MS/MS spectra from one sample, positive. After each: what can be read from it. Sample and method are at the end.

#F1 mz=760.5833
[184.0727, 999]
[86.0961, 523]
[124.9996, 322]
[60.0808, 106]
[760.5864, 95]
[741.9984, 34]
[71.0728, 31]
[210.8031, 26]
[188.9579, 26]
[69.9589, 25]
Level 3: PC 34:1 | C42H82NO8P | [M+H]+. Only the total of carbons and double bonds is known. Eluted at 9.1 min.
Assigned peaks: m/z 60.0808 C3H10N+; m/z 86.0961 C5H12N+; m/z 124.9996 C2H6O4P+; m/z 184.0727 C5H15NO4P+; m/z 760.5864 C42H83NO8P+ (precursor)

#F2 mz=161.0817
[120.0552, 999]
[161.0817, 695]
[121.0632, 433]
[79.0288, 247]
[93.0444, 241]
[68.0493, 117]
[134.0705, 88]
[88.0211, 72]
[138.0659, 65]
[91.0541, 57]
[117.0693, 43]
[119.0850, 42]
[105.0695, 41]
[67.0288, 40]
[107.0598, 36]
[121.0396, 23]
The ion is C8H9N4+. Eluted at 9.1 min.
Assigned peaks: m/z 67.0288 C3H3N2+; m/z 68.0493 C4H6N+; m/z 79.0288 C4H3N2+; m/z 93.0444 C5H5N2+; m/z 120.0552 C6H6N3+; m/z 121.0632 C6H7N3+•; m/z 134.0705 C7H8N3+; m/z 161.0817 C8H9N4+ (precursor)

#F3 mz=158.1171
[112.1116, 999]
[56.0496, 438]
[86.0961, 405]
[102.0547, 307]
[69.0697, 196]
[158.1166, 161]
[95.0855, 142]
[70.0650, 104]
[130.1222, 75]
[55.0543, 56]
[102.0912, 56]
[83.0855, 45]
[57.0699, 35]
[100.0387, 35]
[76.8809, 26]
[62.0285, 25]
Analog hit: a known compound | CCC=CCCCNC(C)C(=O)O | [M+H]+ | delta -28.0313 | -C2H4. So [M+H]+ of C8H15NO2. Treat the relationship as a lead only. Eluted at 9.1 min.
Assigned peaks: m/z 55.0543 C4H7+; m/z 56.0496 C3H6N+; m/z 69.0697 C5H9+; m/z 70.0650 C4H8N+; m/z 95.0855 C7H11+; m/z 102.0547 C4H8NO2+; m/z 112.1116 C7H14N+; m/z 158.1166 C8H16NO2+ (precursor)

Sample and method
Species: Mus musculus
Instrument: Q Exactive
Project: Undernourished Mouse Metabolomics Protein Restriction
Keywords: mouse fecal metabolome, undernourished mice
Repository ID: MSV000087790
